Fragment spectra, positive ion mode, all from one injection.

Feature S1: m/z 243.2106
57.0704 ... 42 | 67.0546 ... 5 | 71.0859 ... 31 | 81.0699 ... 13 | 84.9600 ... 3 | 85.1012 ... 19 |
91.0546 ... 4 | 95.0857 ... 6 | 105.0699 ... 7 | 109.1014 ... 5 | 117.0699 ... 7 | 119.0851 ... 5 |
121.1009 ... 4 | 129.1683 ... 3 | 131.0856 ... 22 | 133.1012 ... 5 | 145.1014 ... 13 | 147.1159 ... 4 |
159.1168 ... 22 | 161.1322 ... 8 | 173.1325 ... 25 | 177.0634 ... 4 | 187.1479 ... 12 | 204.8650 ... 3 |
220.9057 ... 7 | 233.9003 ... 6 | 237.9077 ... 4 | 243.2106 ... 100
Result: Ion formula C18H27+; adduct and structure open. (p = 0.97). Elutes at 345 s.
Fragment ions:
m/z 57.0704 C4H9+
m/z 67.0546 C5H7+
m/z 71.0859 C5H11+
m/z 81.0699 C6H9+
m/z 85.1012 C6H13+
m/z 91.0546 C7H7+
m/z 95.0857 C7H11+
m/z 105.0699 C8H9+
m/z 109.1014 C8H13+
m/z 117.0699 C9H9+
m/z 119.0851 C9H11+
m/z 121.1009 C9H13+
m/z 131.0856 C10H11+
m/z 133.1012 C10H13+
m/z 145.1014 C11H13+ (loss of C7H14)
m/z 147.1159 C11H15+ (loss of C7H12)
m/z 159.1168 C12H15+ (loss of C6H12)
m/z 161.1322 C12H17+ (loss of C6H10)
m/z 173.1325 C13H17+ (loss of C5H10)
m/z 187.1479 C14H19+ (loss of C4H8)
m/z 243.2106 C18H27+ (precursor)

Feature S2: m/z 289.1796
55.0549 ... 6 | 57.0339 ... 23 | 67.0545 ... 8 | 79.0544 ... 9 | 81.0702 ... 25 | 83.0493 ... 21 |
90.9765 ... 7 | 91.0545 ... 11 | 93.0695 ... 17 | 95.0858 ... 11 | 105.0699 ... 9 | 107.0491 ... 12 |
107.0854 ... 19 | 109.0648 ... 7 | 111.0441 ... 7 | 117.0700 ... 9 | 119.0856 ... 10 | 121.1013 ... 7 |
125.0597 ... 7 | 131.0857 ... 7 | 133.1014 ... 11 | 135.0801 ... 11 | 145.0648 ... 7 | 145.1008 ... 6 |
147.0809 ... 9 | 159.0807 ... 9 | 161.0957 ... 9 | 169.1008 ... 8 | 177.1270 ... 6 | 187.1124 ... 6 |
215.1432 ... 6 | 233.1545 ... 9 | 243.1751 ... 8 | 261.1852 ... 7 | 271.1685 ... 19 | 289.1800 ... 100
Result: Ion formula C18H25O3+; adduct and structure open. (p = 1.00). Elutes at 345 s.
Fragment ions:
m/z 55.0549 C4H7+
m/z 57.0339 C3H5O+
m/z 67.0545 C5H7+
m/z 79.0544 C6H7+
m/z 81.0702 C6H9+
m/z 83.0493 C5H7O+
m/z 91.0545 C7H7+
m/z 93.0695 C7H9+
m/z 95.0858 C7H11+
m/z 105.0699 C8H9+
m/z 107.0491 C7H7O+
m/z 107.0854 C8H11+
m/z 109.0648 C7H9O+
m/z 111.0441 C6H7O2+
m/z 117.0700 C9H9+
m/z 119.0856 C9H11+
m/z 121.1013 C9H13+
m/z 125.0597 C7H9O2+
m/z 131.0857 C10H11+
m/z 133.1014 C10H13+
m/z 135.0801 C9H11O+
m/z 145.0648 C10H9O+
m/z 145.1008 C11H13+
m/z 147.0809 C10H11O+
m/z 159.0807 C11H11O+
m/z 161.0957 C11H13O+
m/z 169.1008 C13H13+
m/z 177.1270 C12H17O+
m/z 187.1124 C13H15O+
m/z 215.1432 C15H19O+ (loss of C3H6O2)
m/z 233.1545 C15H21O2+ (loss of C3H4O)
m/z 243.1751 C17H23O+ (loss of CH2O2)
m/z 261.1852 C17H25O2+ (loss of CO)
m/z 271.1685 C18H23O2+ (loss of H2O)
m/z 289.1800 C18H25O3+ (precursor)

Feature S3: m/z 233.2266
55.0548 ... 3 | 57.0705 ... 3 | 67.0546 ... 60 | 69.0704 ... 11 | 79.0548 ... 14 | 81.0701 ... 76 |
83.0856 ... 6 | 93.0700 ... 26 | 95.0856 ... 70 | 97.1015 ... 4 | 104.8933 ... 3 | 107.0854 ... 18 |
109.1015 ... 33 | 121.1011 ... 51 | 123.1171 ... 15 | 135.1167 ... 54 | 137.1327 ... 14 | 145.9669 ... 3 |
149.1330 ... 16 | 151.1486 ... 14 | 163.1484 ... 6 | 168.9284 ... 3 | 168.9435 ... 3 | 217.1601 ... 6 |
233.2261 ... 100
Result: Ion formula C17H29+; adduct and structure open. (p = 1.00). Elutes at 350 s.
Fragment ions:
m/z 57.0705 C4H9+
m/z 67.0546 C5H7+
m/z 69.0704 C5H9+
m/z 79.0548 C6H7+
m/z 81.0701 C6H9+
m/z 83.0856 C6H11+
m/z 93.0700 C7H9+
m/z 95.0856 C7H11+
m/z 97.1015 C7H13+
m/z 107.0854 C8H11+
m/z 109.1015 C8H13+
m/z 121.1011 C9H13+
m/z 123.1171 C9H15+
m/z 135.1167 C10H15+ (loss of C7H14)
m/z 137.1327 C10H17+ (loss of C7H12)
m/z 149.1330 C11H17+ (loss of C6H12)
m/z 151.1486 C11H19+ (loss of C6H10)
m/z 163.1484 C12H19+ (loss of C5H10)
m/z 233.2261 C17H29+ (precursor)

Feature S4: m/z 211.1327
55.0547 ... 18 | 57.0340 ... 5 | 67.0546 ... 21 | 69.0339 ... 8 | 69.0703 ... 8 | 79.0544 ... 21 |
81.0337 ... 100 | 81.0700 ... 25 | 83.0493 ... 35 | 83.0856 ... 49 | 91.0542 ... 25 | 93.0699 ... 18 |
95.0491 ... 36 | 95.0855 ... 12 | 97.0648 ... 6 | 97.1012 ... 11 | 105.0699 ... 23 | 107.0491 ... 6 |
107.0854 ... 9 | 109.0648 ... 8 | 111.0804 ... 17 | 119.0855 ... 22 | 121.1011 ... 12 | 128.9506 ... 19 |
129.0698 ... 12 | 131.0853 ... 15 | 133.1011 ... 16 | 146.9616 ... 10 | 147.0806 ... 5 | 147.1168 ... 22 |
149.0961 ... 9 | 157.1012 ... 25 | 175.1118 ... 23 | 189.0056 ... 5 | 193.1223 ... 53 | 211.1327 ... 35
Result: Ion formula C12H19O3+; adduct and structure open. (p = 1.00). Elutes at 350 s.
Fragment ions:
m/z 55.0547 C4H7+
m/z 57.0340 C3H5O+
m/z 67.0546 C5H7+
m/z 69.0339 C4H5O+
m/z 69.0703 C5H9+
m/z 79.0544 C6H7+
m/z 81.0337 C5H5O+
m/z 81.0700 C6H9+
m/z 83.0493 C5H7O+
m/z 83.0856 C6H11+
m/z 91.0542 C7H7+
m/z 93.0699 C7H9+
m/z 95.0491 C6H7O+
m/z 95.0855 C7H11+
m/z 97.0648 C6H9O+
m/z 97.1012 C7H13+
m/z 105.0699 C8H9+
m/z 107.0491 C7H7O+
m/z 107.0854 C8H11+
m/z 109.0648 C7H9O+
m/z 111.0804 C7H11O+
m/z 119.0855 C9H11+ (loss of C3H8O3)
m/z 121.1011 C9H13+ (loss of C3H6O3)
m/z 129.0698 C10H9+ (loss of C2H10O3)
m/z 131.0853 C10H11+ (loss of C2H8O3)
m/z 133.1011 C10H13+ (loss of C2H6O3)
m/z 147.0806 C10H11O+ (loss of C2H8O2)
m/z 147.1168 C11H15+ (loss of CH2O2 + H2O)
m/z 149.0961 C10H13O+ (loss of C2H6O2)
m/z 157.1012 C12H13+ (loss of 3 H2O)
m/z 175.1118 C12H15O+ (loss of 2 H2O)
m/z 193.1223 C12H17O2+ (loss of H2O)
m/z 211.1327 C12H19O3+ (precursor)

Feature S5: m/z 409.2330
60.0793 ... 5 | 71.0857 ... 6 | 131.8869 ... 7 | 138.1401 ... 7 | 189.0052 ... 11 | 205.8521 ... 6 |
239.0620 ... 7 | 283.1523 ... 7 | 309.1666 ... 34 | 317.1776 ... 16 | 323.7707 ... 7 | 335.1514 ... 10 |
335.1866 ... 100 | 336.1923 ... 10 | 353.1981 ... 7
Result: Not annotated. Elutes at 351 s.

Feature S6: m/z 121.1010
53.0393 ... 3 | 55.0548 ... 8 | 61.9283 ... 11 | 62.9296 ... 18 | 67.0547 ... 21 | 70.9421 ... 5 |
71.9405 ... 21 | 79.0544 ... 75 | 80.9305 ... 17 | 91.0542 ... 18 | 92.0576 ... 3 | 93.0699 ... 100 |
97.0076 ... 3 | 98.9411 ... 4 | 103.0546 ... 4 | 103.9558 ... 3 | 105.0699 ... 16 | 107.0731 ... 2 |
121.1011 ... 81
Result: Ion formula C9H13+; adduct and structure open. Possibly formed in the source. (p = 1.00). Elutes at 352 s.
Fragment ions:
m/z 55.0548 C4H7+ (loss of C5H6)
m/z 67.0547 C5H7+ (loss of C4H6)
m/z 79.0544 C6H7+ (loss of C3H6)
m/z 91.0542 C7H7+ (loss of C2H6)
m/z 93.0699 C7H9+ (loss of C2H4)
m/z 105.0699 C8H9+ (loss of CH4)
m/z 121.1011 C9H13+ (precursor)

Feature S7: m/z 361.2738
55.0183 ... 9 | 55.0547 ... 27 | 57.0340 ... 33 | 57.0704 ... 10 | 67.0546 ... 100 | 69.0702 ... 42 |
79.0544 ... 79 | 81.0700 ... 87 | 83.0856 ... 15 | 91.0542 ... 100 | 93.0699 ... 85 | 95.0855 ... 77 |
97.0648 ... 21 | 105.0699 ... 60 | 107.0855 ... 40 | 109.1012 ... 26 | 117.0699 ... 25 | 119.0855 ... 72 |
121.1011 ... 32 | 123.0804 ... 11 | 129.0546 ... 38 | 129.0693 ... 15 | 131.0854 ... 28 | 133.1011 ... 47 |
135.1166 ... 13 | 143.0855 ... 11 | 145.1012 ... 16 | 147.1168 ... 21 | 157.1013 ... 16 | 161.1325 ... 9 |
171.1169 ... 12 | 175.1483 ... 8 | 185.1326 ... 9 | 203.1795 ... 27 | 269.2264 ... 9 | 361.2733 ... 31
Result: Ion formula C23H37O3+; adduct and structure open. (p = 1.00). Elutes at 355 s.
Fragment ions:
m/z 55.0183 C3H3O+
m/z 55.0547 C4H7+
m/z 57.0340 C3H5O+
m/z 57.0704 C4H9+
m/z 67.0546 C5H7+
m/z 69.0702 C5H9+
m/z 79.0544 C6H7+
m/z 81.0700 C6H9+
m/z 83.0856 C6H11+
m/z 91.0542 C7H7+
m/z 93.0699 C7H9+
m/z 95.0855 C7H11+
m/z 97.0648 C6H9O+
m/z 105.0699 C8H9+
m/z 107.0855 C8H11+
m/z 109.1012 C8H13+
m/z 117.0699 C9H9+
m/z 119.0855 C9H11+
m/z 121.1011 C9H13+
m/z 123.0804 C8H11O+
m/z 129.0546 C6H9O3+
m/z 129.0693 C10H9+
m/z 131.0854 C10H11+
m/z 133.1011 C10H13+
m/z 135.1166 C10H15+
m/z 143.0855 C11H11+
m/z 145.1012 C11H13+
m/z 147.1168 C11H15+
m/z 157.1013 C12H13+
m/z 161.1325 C12H17+
m/z 171.1169 C13H15+
m/z 175.1483 C13H19+
m/z 185.1326 C14H17+
m/z 203.1795 C15H23+
m/z 269.2264 C20H29+ (loss of C3H8O3)
m/z 361.2733 C23H37O3+ (precursor)

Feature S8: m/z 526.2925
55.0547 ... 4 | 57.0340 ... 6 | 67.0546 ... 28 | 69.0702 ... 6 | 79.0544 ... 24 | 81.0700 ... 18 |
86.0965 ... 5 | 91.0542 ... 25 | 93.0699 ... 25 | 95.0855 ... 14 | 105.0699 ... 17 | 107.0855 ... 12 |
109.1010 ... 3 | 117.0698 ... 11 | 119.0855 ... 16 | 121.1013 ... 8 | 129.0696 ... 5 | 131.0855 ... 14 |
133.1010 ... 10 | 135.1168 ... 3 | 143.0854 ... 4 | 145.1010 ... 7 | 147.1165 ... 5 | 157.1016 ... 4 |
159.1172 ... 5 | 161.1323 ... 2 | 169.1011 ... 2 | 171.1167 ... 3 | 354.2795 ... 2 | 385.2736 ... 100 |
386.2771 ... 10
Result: LPE 22:6, C27H44NO7P, [M+H]+; lysophosphatidylethanolamine by its class-specific fragments. Elutes at 356 s.
Fragment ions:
m/z 55.0547 C4H7+
m/z 57.0340 C3H5O+
m/z 67.0546 C5H7+
m/z 69.0702 C5H9+
m/z 79.0544 C6H7+
m/z 81.0700 C6H9+
m/z 91.0542 C7H7+
m/z 93.0699 C7H9+
m/z 95.0855 C7H11+
m/z 105.0699 C8H9+
m/z 107.0855 C8H11+
m/z 117.0698 C9H9+
m/z 119.0855 C9H11+
m/z 121.1013 C9H13+
m/z 129.0696 C10H9+
m/z 131.0855 C10H11+
m/z 133.1010 C10H13+
m/z 143.0854 C11H11+
m/z 145.1010 C11H13+
m/z 147.1165 C11H15+
m/z 159.1172 C12H15+
m/z 385.2736 C25H37O3+

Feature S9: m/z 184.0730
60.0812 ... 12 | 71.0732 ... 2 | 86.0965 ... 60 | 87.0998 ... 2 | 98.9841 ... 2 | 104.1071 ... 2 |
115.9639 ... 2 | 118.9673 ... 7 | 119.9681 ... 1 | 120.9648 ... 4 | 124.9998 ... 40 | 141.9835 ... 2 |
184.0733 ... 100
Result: Ion formula C5H15NO4P+; adduct and structure open. (p = 1.00). Elutes at 356 s.
Fragment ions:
m/z 60.0812 C3H10N+
m/z 86.0965 C5H12N+ (loss of H3PO4)
m/z 124.9998 C2H6O4P+ (loss of C3H9N)
m/z 184.0733 C5H15NO4P+ (precursor)

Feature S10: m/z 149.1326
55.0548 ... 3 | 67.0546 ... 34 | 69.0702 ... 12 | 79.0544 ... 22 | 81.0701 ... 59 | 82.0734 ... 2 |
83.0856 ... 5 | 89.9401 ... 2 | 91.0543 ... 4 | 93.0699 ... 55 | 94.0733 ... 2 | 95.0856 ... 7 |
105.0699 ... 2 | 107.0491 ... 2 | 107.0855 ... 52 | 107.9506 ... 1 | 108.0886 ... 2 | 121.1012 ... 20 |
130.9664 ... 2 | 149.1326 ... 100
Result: Ion formula C11H17+; adduct and structure open. (p = 1.00). Elutes at 359 s.
Fragment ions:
m/z 55.0548 C4H7+ (loss of C7H10)
m/z 67.0546 C5H7+ (loss of C6H10)
m/z 69.0702 C5H9+ (loss of C6H8)
m/z 79.0544 C6H7+ (loss of C5H10)
m/z 81.0701 C6H9+ (loss of C5H8)
m/z 83.0856 C6H11+ (loss of C5H6)
m/z 91.0543 C7H7+ (loss of C4H10)
m/z 93.0699 C7H9+ (loss of C4H8)
m/z 95.0856 C7H11+ (loss of C4H6)
m/z 107.0855 C8H11+ (loss of C3H6)
m/z 121.1012 C9H13+ (loss of C2H4)
m/z 149.1326 C11H17+ (precursor)

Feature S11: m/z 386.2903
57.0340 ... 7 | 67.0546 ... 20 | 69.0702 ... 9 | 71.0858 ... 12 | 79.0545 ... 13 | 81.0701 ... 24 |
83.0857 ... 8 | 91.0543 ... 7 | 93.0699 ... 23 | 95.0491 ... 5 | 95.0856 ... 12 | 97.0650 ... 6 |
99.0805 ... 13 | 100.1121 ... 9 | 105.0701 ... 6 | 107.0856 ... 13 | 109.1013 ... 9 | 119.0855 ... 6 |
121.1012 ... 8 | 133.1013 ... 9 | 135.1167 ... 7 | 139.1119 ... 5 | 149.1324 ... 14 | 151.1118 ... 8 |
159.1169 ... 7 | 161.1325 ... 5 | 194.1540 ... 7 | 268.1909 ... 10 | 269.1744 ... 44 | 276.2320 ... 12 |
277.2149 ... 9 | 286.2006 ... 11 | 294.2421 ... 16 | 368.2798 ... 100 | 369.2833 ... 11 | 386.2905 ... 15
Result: Ion C21H40NO5+, likely [M+H]+ of C21H39NO5; structure open. (p = 0.83). Elutes at 360 s.
Fragment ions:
m/z 57.0340 C3H5O+
m/z 67.0546 C5H7+
m/z 69.0702 C5H9+
m/z 71.0858 C5H11+
m/z 79.0545 C6H7+
m/z 81.0701 C6H9+
m/z 83.0857 C6H11+
m/z 91.0543 C7H7+
m/z 93.0699 C7H9+
m/z 95.0491 C6H7O+
m/z 95.0856 C7H11+
m/z 97.0650 C6H9O+
m/z 99.0805 C6H11O+
m/z 100.1121 C6H14N+
m/z 105.0701 C8H9+
m/z 107.0856 C8H11+
m/z 109.1013 C8H13+
m/z 119.0855 C9H11+
m/z 121.1012 C9H13+
m/z 133.1013 C10H13+
m/z 135.1167 C10H15+
m/z 139.1119 C9H15O+
m/z 149.1324 C11H17+
m/z 151.1118 C10H15O+
m/z 159.1169 C12H15+
m/z 161.1325 C12H17+
m/z 194.1540 C12H20NO+
m/z 268.1909 C15H26NO3+
m/z 269.1744 C15H25O4+
m/z 276.2320 C18H30NO+
m/z 286.2006 C15H28NO4+
m/z 294.2421 C18H32NO2+ (loss of C3H8O3)
m/z 368.2798 C21H38NO4+ (loss of H2O)
m/z 386.2905 C21H40NO5+ (precursor)

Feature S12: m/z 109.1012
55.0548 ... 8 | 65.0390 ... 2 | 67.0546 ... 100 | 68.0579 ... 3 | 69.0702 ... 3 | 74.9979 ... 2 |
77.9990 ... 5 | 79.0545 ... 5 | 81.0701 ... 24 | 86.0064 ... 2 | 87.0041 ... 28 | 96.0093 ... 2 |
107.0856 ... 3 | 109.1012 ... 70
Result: Ion formula C8H13+; adduct and structure open. (p = 1.00). Elutes at 362 s.
Fragment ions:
m/z 55.0548 C4H7+ (loss of C4H6)
m/z 67.0546 C5H7+ (loss of C3H6)
m/z 79.0545 C6H7+ (loss of C2H6)
m/z 81.0701 C6H9+ (loss of C2H4)
m/z 109.1012 C8H13+ (precursor)

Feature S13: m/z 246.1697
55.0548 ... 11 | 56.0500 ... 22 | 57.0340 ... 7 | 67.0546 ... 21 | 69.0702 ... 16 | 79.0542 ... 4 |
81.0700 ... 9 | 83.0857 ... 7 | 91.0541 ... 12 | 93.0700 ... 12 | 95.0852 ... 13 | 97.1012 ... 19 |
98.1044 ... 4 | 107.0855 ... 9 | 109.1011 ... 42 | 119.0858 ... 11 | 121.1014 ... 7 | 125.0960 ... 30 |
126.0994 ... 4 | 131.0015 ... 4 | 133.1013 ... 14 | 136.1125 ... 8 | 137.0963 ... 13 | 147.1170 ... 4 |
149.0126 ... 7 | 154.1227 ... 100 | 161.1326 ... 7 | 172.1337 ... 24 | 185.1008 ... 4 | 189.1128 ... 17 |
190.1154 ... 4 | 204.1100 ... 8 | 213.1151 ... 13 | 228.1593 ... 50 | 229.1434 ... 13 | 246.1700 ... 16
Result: Ion formula C12H24NO4+; adduct and structure open. (p = 1.00). Elutes at 363 s.
Fragment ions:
m/z 55.0548 C4H7+
m/z 56.0500 C3H6N+
m/z 57.0340 C3H5O+
m/z 67.0546 C5H7+
m/z 69.0702 C5H9+
m/z 81.0700 C6H9+
m/z 83.0857 C6H11+
m/z 91.0541 C7H7+
m/z 93.0700 C7H9+
m/z 95.0852 C7H11+
m/z 97.1012 C7H13+
m/z 107.0855 C8H11+
m/z 109.1011 C8H13+
m/z 119.0858 C9H11+
m/z 121.1014 C9H13+
m/z 125.0960 C8H13O+
m/z 133.1013 C10H13+
m/z 136.1125 C9H14N+
m/z 137.0963 C9H13O+
m/z 147.1170 C11H15+ (loss of CH9NO4)
m/z 154.1227 C9H16NO+ (loss of C3H8O3)
m/z 172.1337 C9H18NO2+ (loss of C3H6O2)
m/z 189.1128 C9H17O4+ (loss of C3H7N)
m/z 228.1593 C12H22NO3+ (loss of H2O)
m/z 229.1434 C12H21O4+ (loss of NH3)
m/z 246.1700 C12H24NO4+ (precursor)

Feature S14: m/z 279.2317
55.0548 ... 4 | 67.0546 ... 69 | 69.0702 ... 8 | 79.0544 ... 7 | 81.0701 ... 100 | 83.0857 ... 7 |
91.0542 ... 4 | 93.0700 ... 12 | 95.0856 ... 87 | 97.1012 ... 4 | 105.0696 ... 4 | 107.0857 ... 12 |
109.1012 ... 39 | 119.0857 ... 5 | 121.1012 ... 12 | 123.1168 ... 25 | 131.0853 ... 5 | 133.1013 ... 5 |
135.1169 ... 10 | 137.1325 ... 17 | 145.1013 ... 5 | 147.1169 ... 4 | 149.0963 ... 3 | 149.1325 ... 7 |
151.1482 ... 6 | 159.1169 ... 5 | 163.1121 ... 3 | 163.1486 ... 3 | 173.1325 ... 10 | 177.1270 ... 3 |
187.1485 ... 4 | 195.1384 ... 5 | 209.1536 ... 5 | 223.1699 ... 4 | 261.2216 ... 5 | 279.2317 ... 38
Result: Ion formula C18H31O2+; adduct and structure open. Likely class: Fatty Acyls. (p = 1.00). Elutes at 364 s.
Fragment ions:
m/z 55.0548 C4H7+
m/z 67.0546 C5H7+
m/z 69.0702 C5H9+
m/z 79.0544 C6H7+
m/z 81.0701 C6H9+
m/z 83.0857 C6H11+
m/z 93.0700 C7H9+
m/z 95.0856 C7H11+
m/z 107.0857 C8H11+
m/z 109.1012 C8H13+
m/z 119.0857 C9H11+
m/z 121.1012 C9H13+
m/z 123.1168 C9H15+
m/z 131.0853 C10H11+
m/z 133.1013 C10H13+
m/z 135.1169 C10H15+
m/z 137.1325 C10H17+
m/z 145.1013 C11H13+
m/z 149.1325 C11H17+
m/z 151.1482 C11H19+
m/z 195.1384 C12H19O2+ (loss of C6H12)
m/z 209.1536 C13H21O2+ (loss of C5H10)
m/z 261.2216 C18H29O+ (loss of H2O)
m/z 279.2317 C18H31O2+ (precursor)

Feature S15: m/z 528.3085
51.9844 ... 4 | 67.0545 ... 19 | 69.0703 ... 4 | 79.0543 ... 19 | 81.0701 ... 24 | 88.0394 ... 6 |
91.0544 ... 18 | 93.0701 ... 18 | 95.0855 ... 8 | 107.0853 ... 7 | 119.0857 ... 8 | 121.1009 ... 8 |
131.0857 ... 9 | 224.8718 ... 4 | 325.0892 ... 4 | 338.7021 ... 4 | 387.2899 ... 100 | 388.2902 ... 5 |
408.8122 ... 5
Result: lysophosphatidylethanolamine; LPE 22:5; C27H46NO7P; [M+H]+. The chain is known only by its carbons and double bonds. Elutes at 365 s.
Fragment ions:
m/z 67.0545 C5H7+
m/z 69.0703 C5H9+
m/z 79.0543 C6H7+
m/z 81.0701 C6H9+
m/z 88.0394 C3H6NO2+
m/z 91.0544 C7H7+
m/z 93.0701 C7H9+
m/z 95.0855 C7H11+
m/z 107.0853 C8H11+
m/z 119.0857 C9H11+
m/z 121.1009 C9H13+
m/z 131.0857 C10H11+
m/z 387.2899 C25H39O3+

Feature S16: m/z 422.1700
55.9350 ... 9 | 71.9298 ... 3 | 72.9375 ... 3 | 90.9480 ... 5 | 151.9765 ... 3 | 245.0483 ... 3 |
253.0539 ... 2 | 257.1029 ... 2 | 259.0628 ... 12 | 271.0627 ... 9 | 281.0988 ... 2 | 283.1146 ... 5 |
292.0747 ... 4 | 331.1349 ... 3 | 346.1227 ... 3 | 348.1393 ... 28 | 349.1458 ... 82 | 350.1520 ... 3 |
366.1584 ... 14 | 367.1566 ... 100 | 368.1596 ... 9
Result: No annotation. Elutes at 365 s.

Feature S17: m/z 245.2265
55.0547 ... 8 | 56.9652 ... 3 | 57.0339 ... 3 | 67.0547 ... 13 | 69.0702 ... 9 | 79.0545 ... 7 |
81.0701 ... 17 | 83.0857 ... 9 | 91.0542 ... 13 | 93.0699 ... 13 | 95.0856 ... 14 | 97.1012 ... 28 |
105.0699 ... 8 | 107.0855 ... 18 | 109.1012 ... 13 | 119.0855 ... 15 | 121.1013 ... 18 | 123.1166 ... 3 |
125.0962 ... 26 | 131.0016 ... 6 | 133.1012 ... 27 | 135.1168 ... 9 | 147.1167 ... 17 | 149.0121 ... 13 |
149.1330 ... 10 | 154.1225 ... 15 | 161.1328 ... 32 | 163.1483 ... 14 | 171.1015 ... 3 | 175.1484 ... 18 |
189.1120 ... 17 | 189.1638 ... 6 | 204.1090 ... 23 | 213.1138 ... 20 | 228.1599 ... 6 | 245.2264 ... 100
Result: Ion formula C18H29+; adduct and structure open. (p = 1.00). Elutes at 367 s.
Fragment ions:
m/z 55.0547 C4H7+
m/z 67.0547 C5H7+
m/z 69.0702 C5H9+
m/z 79.0545 C6H7+
m/z 81.0701 C6H9+
m/z 83.0857 C6H11+
m/z 91.0542 C7H7+
m/z 93.0699 C7H9+
m/z 95.0856 C7H11+
m/z 97.1012 C7H13+
m/z 105.0699 C8H9+
m/z 107.0855 C8H11+
m/z 109.1012 C8H13+
m/z 119.0855 C9H11+
m/z 121.1013 C9H13+
m/z 123.1166 C9H15+
m/z 133.1012 C10H13+
m/z 135.1168 C10H15+
m/z 147.1167 C11H15+ (loss of C7H14)
m/z 149.1330 C11H17+ (loss of C7H12)
m/z 161.1328 C12H17+ (loss of C6H12)
m/z 163.1483 C12H19+ (loss of C6H10)
m/z 175.1484 C13H19+ (loss of C5H10)
m/z 189.1638 C14H21+ (loss of C4H8)
m/z 245.2264 C18H29+ (precursor)
Chance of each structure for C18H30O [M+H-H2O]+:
octadeca-7,9,12,15-tetraen-6-ol, CCC=CCC=CCC=CC=CC(O)CCCCC 15%
octadeca-4,6,9,12-tetraen-3-ol, CCCCCC=CCC=CCC=CC=CC(O)CC 5%
octadeca-3,5,9,12-tetraen-7-ol, CCC=CC=CC(O)CC=CCC=CCCCCC 5%
other 75%

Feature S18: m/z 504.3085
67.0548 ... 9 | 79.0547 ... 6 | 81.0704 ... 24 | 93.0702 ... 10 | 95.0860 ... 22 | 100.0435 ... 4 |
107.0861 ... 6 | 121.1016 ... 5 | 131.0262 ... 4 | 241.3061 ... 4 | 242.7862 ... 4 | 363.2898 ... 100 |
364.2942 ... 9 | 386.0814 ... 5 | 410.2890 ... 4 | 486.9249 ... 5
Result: lysophosphatidylethanolamine; LPE 20:3; C25H46NO7P; [M+H]+. Elutes at 368 s.
Fragment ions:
m/z 67.0548 C5H7+
m/z 79.0547 C6H7+
m/z 81.0704 C6H9+
m/z 93.0702 C7H9+
m/z 95.0860 C7H11+
m/z 107.0861 C8H11+
m/z 121.1016 C9H13+
m/z 363.2898 C23H39O3+

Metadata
Sample origin: Mus musculus
MS platform: Q Exactive
Preparation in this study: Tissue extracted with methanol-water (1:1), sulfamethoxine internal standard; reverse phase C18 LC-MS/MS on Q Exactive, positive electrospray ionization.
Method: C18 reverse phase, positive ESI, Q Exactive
Material: adrenal gland
Extract: methanol-water (1:1)
Sex: female
Dataset: ABX 3D Mouse Plates 17-21
Tags: Antibiotics, mouse models
MassIVE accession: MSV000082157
